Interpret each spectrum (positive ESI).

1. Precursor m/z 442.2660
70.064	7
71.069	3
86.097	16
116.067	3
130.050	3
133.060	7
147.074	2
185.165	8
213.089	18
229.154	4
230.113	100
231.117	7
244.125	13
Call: C20H36N5O6+; most likely C20H35N5O6 as [M+H]+. No structure assigned. (p = 0.93). It comes off at 109 s.
Peak assignments: m/z 70.064 C4H8N+ | m/z 86.097 C5H12N+ | m/z 133.060 C4H9N2O3+ | m/z 185.165 C10H21N2O+ | m/z 230.113 C9H16N3O4+ | m/z 244.125 C5H18N5O6+
Candidates for C20H35N5O6 [M+H]+, with the chance of each: CCC(C)C(N)C(=O)NC(C(=O)N1CCCC1C(=O)NC(CC(N)=O)C(=O)O)C(C)C (in silico), p=10% | CC(C)CC(N)C(=O)NC(C(=O)N1CCCC1C(=O)NC(CC(N)=O)C(=O)O)C(C)C (in silico), p=7% | not listed, p=83%

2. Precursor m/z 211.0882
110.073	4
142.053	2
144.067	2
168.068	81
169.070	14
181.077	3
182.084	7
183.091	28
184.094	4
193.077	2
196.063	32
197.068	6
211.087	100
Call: [M+H]+ of C13H10N2O: Pyocyanin, C[n+]1c2ccccc2nc2c([O-])cccc21. Class: Diazanaphthalenes. (p = 0.90). It comes off at 111 s.
Peak assignments: m/z 183.091 C12H11N2+
Candidates for C13H10N2O [M+H]+, with the chance of each: Pyocyanin, C[n+]1c2ccccc2nc2c([O-])cccc21, p=90% | not listed, p=10%

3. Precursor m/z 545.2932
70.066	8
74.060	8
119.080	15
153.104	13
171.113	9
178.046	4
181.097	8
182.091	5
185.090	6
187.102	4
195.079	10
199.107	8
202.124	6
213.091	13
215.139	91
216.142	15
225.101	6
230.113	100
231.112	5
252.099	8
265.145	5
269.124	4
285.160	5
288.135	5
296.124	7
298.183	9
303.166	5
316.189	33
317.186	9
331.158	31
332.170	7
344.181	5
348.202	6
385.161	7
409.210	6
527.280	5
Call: C23H41N6O9+; most likely C23H40N6O9 as [M+H]+. No structure assigned. Class: Carboxylic acids and derivatives. (p = 0.97). It comes off at 114 s.
Peak assignments: m/z 70.066 C4H8N+ | m/z 74.060 C3H8NO+ | m/z 153.104 C8H13N2O+ | m/z 171.113 C8H15N2O2+ | m/z 178.046 C4H8N3O5+ | m/z 181.097 C9H13N2O2+ | m/z 195.079 C14H11O+ | m/z 199.107 C9H15N2O3+ | m/z 202.124 C13H16NO+ | m/z 213.091 C14H13O2+ | m/z 215.139 C10H19N2O3+ | m/z 230.113 C9H16N3O4+ | m/z 231.112 C13H15N2O2+ | m/z 252.099 C11H14N3O4+ | m/z 296.124 C13H18N3O5+ | m/z 303.166 C12H23N4O5+ | m/z 317.186 C18H25N2O3+ | m/z 332.170 C15H26NO7+ | m/z 409.210 C19H29N4O6+ | m/z 527.280 C23H39N6O8+
Candidates for C23H40N6O9 [M+H]+, with the chance of each: CC(C)C(NC(=O)C1CCCN1C(=O)C(NC(=O)C(CCC(N)=O)NC(=O)C(N)C(C)O)C(C)O)C(=O)O (in silico), p=22% | not listed, p=78%

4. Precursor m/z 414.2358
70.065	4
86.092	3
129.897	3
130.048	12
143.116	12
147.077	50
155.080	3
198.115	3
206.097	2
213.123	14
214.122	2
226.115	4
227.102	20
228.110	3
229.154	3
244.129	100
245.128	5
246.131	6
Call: C18H32N5O6+; most likely C18H31N5O6 as [M+H]+. No structure assigned. Class: Polypeptides. (p = 0.97). It comes off at 116 s.
Peak assignments: m/z 147.077 C5H11N2O3+ | m/z 213.123 C10H17N2O3+ | m/z 227.102 C10H15N2O4+ | m/z 244.129 C10H18N3O4+
Candidates for C18H31N5O6 [M+H]+, with the chance of each: CCC(C)C(NC(=O)CN)C(=O)N1CCCC1C(=O)NC(CCC(N)=O)C(=O)O (in silico), p=11% | CC(C)CC(NC(=O)CN)C(=O)N1CCCC1C(=O)NC(CCC(N)=O)C(=O)O (in silico), p=5% | not listed, p=84%

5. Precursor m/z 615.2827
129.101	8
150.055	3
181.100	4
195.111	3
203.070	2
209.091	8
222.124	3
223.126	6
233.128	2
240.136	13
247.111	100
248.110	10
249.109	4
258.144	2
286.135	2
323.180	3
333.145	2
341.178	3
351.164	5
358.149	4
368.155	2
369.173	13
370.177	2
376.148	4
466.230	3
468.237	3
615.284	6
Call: C26H43N6O9S+; most likely C26H42N6O9S as [M+H]+. No structure assigned. Class: Polypeptides. (p = 0.95). It comes off at 121 s.
Peak assignments: m/z 209.091 C10H13N2O3+ | m/z 615.284 precursor
Candidates for C26H42N6O9S [M+H]+, with the chance of each: CSCCC(NC(=O)C1CCCN1C(=O)C(CCC(=O)O)NC(=O)C(CCCCN)NC(=O)C1CCC(=O)N1)C(=O)O (in silico), p=23% | not listed, p=77%

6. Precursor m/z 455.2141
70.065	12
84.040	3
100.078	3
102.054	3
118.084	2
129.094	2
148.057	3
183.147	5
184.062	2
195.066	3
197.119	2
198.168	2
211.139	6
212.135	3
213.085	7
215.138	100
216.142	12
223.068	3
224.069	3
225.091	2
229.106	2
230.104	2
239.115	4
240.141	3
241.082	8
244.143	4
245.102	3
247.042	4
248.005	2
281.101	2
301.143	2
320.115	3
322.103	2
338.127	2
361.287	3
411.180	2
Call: C20H31N4O8+; most likely C20H30N4O8 as [M+H]+. No structure assigned. (p = 0.91). It comes off at 122 s.
Peak assignments: m/z 70.065 C4H8N+ | m/z 183.147 C10H19N2O+ | m/z 211.139 C6H19N4O4+ | m/z 215.138 C10H19N2O3+ | m/z 241.082 C10H13N2O5+
Candidates for C20H30N4O8 [M+H]+, with the chance of each: CC(C)C(NC(=O)C1CCCN1C(=O)C(CCC(=O)O)NC(=O)C1CCC(=O)N1)C(=O)O (in silico), p=22% | not listed, p=78%

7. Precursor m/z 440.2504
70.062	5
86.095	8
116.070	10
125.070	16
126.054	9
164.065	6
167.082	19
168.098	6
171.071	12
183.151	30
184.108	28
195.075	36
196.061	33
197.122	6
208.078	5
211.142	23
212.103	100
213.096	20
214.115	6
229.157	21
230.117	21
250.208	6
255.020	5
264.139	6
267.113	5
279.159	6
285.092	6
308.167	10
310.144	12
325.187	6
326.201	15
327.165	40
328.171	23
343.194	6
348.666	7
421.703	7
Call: C20H34N5O6+; most likely C20H33N5O6 as [M+H]+. No structure assigned. (p = 0.94). It comes off at 124 s.
Peak assignments: m/z 86.095 C5H12N+ | m/z 116.070 C5H10NO2+ | m/z 125.070 C6H9N2O+ | m/z 126.054 C6H8NO2+ | m/z 164.065 C4H10N3O4+ | m/z 167.082 C8H11N2O2+ | m/z 168.098 C4H14N3O4+ | m/z 183.151 C10H19N2O+ | m/z 184.108 C8H14N3O2+ | m/z 197.122 C5H17N4O4+ | m/z 208.078 C14H10NO+ | m/z 212.103 C9H14N3O3+ | m/z 230.117 C14H16NO2+ | m/z 264.139 C18H18NO+ | m/z 325.187 C15H25N4O4+ | m/z 327.165 C14H23N4O5+ | m/z 343.194 C15H27N4O5+
Candidates for C20H33N5O6 [M+H]+, with the chance of each: CC(C)CC(N)C(=O)N1CCCC1C(=O)NC(CC(N)=O)C(=O)N1CCCC1C(=O)O (in silico), p=6% | CCC(C)C(N)C(=O)N1CCCC1C(=O)NC(CC(N)=O)C(=O)N1CCCC1C(=O)O (in silico), p=4% | not listed, p=90%

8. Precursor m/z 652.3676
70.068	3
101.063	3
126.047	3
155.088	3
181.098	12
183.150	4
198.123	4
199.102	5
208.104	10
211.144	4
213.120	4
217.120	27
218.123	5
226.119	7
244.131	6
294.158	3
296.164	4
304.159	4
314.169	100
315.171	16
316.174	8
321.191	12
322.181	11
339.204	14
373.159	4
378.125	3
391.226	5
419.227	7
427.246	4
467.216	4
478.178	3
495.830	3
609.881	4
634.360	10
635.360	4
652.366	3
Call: C30H50N7O9+; most likely C30H49N7O9 as [M+H]+. No structure assigned. (p = 0.95). It comes off at 133 s.
Peak assignments: m/z 181.098 C9H13N2O2+ | m/z 183.150 C10H19N2O+ | m/z 208.104 C5H14N5O4+ | m/z 211.144 C11H19N2O2+ | m/z 226.119 C10H16N3O3+ | m/z 634.360 C30H48N7O8+ | m/z 652.366 precursor
Candidates for C30H49N7O9 [M+H]+, with the chance of each: CC(C)CC(NC(=O)C1CCCN1C(=O)C(N)CCC(N)=O)C(=O)N1CCCC1C(=O)N1CCCC1C(=O)NC(C(=O)O)C(C)O (in silico), p=8% | CCC(C)C(NC(=O)C1CCCN1C(=O)C(N)CCC(N)=O)C(=O)N1CCCC1C(=O)N1CCCC1C(=O)NC(C(=O)O)C(C)O (in silico), p=4% | not listed, p=88%

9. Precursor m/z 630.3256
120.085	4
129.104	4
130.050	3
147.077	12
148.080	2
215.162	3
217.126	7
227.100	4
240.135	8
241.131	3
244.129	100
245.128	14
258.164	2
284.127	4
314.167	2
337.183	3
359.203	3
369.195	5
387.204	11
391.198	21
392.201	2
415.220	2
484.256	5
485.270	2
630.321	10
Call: C30H44N7O8+; most likely C30H43N7O8 as [M+H]+. No structure assigned. (p = 0.97). It comes off at 135 s.
Peak assignments: m/z 129.104 C6H13N2O+ | m/z 147.077 C5H11N2O3+ | m/z 240.135 C11H18N3O3+ | m/z 245.128 C14H17N2O2+ | m/z 630.321 precursor
Candidates for C30H43N7O8 [M+H]+, with the chance of each: NCCCCC(NC(=O)C1CCC(=O)N1)C(=O)NC(Cc1ccccc1)C(=O)N1CCCC1C(=O)NC(CCC(N)=O)C(=O)O (in silico), p=23% | not listed, p=77%

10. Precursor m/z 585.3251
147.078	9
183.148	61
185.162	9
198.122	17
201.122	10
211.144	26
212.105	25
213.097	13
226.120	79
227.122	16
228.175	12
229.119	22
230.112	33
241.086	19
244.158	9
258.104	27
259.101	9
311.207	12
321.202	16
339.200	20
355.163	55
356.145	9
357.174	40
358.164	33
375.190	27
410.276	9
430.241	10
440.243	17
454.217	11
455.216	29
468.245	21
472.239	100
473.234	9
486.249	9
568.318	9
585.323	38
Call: C26H45N6O9+; most likely C26H44N6O9 as [M+H]+. No structure assigned. (p = 0.94). It comes off at 137 s.
Peak assignments: m/z 147.078 C5H11N2O3+ | m/z 198.122 C9H16N3O2+ | m/z 211.144 C11H19N2O2+ | m/z 226.120 C10H16N3O3+ | m/z 228.175 C16H22N+ | m/z 244.158 C13H18N5+ | m/z 355.163 C15H23N4O6+ | m/z 358.164 C15H24N3O7+ | m/z 430.241 C21H36NO8+ | m/z 454.217 C21H32N3O8+ | m/z 468.245 C21H34N5O7+ | m/z 486.249 C22H36N3O9+ | m/z 585.323 precursor
Candidates for C26H44N6O9 [M+H]+, with the chance of each: CC(C)CC(N)C(=O)N1CCCC1C(=O)NC(CCC(N)=O)C(=O)NC(CCC(=O)O)C(=O)NC(C(=O)O)C(C)C (in silico), p=11% | CCC(C)C(N)C(=O)N1CCCC1C(=O)NC(CCC(N)=O)C(=O)NC(CCC(=O)O)C(=O)NC(C(=O)O)C(C)C (in silico), p=6% | not listed, p=83%

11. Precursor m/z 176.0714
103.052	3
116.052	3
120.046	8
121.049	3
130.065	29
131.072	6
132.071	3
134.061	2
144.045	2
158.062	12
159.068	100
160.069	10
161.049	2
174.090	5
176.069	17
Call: C10H10NO2+; most likely C10H9NO2 as [M+H]+. No structure assigned. (p = 0.98). It comes off at 139 s.
Peak assignments: m/z 120.046 C7H6NO+ | m/z 130.065 C9H8N+ | m/z 158.062 C10H8NO+ | m/z 176.069 precursor
Candidates for C10H9NO2 [M+H]+, with the chance of each: 1-hydroxy-2-methylquinolin-4-one, Cc1cc(=O)c2ccccc2n1O, p=46% | not listed, p=54%

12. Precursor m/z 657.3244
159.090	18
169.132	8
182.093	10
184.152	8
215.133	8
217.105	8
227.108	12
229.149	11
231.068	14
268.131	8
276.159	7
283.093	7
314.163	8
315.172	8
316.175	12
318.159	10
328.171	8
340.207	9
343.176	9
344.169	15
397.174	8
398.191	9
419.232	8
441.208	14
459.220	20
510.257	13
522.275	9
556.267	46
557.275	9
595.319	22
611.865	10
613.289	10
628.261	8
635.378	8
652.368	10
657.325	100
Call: Composition C30H46N6NaO9+; not identified further. This ion alone may not settle the call. (p = 0.95). It comes off at 144 s.
Peak assignments: m/z 184.152 C6H19N5Na+ | m/z 595.319 C29H44N6NaO6+ | m/z 657.325 precursor

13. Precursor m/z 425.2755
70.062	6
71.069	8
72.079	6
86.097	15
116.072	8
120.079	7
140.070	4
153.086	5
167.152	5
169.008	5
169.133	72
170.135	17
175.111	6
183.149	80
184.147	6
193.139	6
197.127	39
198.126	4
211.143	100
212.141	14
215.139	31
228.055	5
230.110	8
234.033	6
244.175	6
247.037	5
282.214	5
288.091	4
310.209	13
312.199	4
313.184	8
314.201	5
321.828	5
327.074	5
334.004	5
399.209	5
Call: C21H37N4O5+; most likely C21H36N4O5 as [M+H]+. No structure assigned. (p = 0.94). It comes off at 150 s.
Peak assignments: m/z 72.079 C4H10N+ | m/z 86.097 C5H12N+ | m/z 116.072 C5H10NO2+ | m/z 120.079 C8H10N+ | m/z 140.070 C7H10NO2+ | m/z 153.086 C4H13N2O4+ | m/z 169.133 C9H17N2O+ | m/z 175.111 C12H15O+ | m/z 183.149 C10H19N2O+ | m/z 198.126 C14H16N+ | m/z 211.143 C11H19N2O2+ | m/z 215.139 C10H19N2O3+ | m/z 310.209 C16H28N3O3+ | m/z 312.199 C20H26NO2+ | m/z 313.184 C14H25N4O4+
Candidates for C21H36N4O5 [M+H]+, with the chance of each: CC(C)CC(N)C(=O)N1CCCC1C(=O)NC(C(=O)N1CCCC1C(=O)O)C(C)C (in silico), p=14% | CCC(C)C(N)C(=O)N1CCCC1C(=O)NC(C(=O)N1CCCC1C(=O)O)C(C)C (in silico), p=4% | not listed, p=82%

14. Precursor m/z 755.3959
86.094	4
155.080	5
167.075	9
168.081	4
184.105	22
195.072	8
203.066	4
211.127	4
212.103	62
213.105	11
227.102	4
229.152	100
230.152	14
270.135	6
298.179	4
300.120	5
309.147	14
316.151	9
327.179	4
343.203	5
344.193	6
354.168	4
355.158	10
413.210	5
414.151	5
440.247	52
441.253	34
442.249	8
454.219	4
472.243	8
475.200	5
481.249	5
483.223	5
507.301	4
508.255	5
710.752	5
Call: C33H55N8O12+; most likely C33H54N8O12 as [M+H]+. No structure assigned. (p = 0.94). It comes off at 154 s.
Peak assignments: m/z 212.103 C9H14N3O3+

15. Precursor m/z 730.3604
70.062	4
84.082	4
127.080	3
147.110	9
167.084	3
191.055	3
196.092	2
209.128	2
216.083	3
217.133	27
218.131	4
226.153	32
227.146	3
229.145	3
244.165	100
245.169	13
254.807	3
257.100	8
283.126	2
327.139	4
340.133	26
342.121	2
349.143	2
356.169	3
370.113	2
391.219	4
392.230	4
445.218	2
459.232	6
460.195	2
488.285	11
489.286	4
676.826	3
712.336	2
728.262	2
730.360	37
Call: C35H52N7O8S+; most likely C35H51N7O8S as [M+H]+. No structure assigned. Class: Polypeptides. (p = 0.94). It comes off at 160 s.
Peak assignments: m/z 84.082 C5H10N+ | m/z 217.133 C13H17N2O+ | m/z 244.165 C11H22N3O3+ | m/z 730.360 precursor
Candidates for C35H51N7O8S [M+H]+, with the chance of each: CSCCC(NC(=O)C1CCC(=O)N1)C(=O)N1CCCC1C(=O)NC(Cc1ccccc1)C(=O)N1CCCC1C(=O)NC(CCCCN)C(=O)O (in silico), p=22% | not listed, p=78%

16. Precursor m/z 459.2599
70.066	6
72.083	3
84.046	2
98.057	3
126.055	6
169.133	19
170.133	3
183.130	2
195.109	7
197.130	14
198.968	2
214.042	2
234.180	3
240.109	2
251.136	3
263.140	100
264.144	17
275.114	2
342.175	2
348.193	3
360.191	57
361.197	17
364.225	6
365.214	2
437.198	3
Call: C24H35N4O5+; most likely C24H34N4O5 as [M+H]+. No structure assigned. Class: Polypeptides. (p = 0.96). It comes off at 162 s.
Peak assignments: m/z 70.066 C4H8N+ | m/z 126.055 C6H8NO2+ | m/z 169.133 C9H17N2O+ | m/z 195.109 C5H15N4O4+ | m/z 360.191 C19H26N3O4+ | m/z 364.225 C19H30N3O4+
Candidates for C24H34N4O5 [M+H]+, with the chance of each: CC(C)C(N)C(=O)N1CCCC1C(=O)N1CCCC1C(=O)NC(Cc1ccccc1)C(=O)O (in silico), p=23% | not listed, p=77%

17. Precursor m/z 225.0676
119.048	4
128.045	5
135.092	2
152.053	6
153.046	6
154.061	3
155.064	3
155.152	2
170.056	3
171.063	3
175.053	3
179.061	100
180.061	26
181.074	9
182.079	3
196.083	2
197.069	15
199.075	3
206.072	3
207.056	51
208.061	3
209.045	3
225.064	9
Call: [M+H]+ of C13H8N2O2: phenazine-1-carboxylic acid, O=C(O)c1cccc2nc3ccccc3nc12. (p = 0.94). It comes off at 184 s.
Peak assignments: m/z 179.061 C12H7N2+ | m/z 181.074 C12H9N2+ | m/z 197.069 C12H9N2O+ | m/z 207.056 C13H7N2O+ | m/z 225.064 precursor
Candidates for C13H8N2O2 [M+H]+, with the chance of each: phenazine-1-carboxylic acid, O=C(O)c1cccc2nc3ccccc3nc12, p=94% | not listed, p=6%

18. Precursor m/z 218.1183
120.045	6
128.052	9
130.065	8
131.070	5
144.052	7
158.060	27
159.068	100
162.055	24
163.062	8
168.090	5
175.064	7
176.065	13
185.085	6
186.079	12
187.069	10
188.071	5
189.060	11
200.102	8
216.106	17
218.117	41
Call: Composition C13H16NO2+; not identified further. (p = 0.91). It comes off at 184 s.
Peak assignments: m/z 120.045 C7H6NO+ | m/z 130.065 C9H8N+ | m/z 158.060 C10H8NO+ | m/z 162.055 C9H8NO2+ | m/z 188.071 C11H10NO2+ | m/z 218.117 precursor
Candidates for C13H15NO2 [M+H]+, with the chance of each: 5-(propoxymethyl)quinolin-8-ol, CCCOCc1ccc(O)c2ncccc12, p=11% | 5-(2-hydroxypropylamino)naphthalen-1-ol, CC(O)CNc1cccc2c(O)cccc12, p=3% | not listed, p=86%

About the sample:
Source: Pseudomonas aeruginosa
MS platform: microTOF LC
Strain: PA14
Extract: ethyl acetate/methanol
Genotype: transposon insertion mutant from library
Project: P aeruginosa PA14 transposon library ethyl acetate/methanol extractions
Tags: proteomics
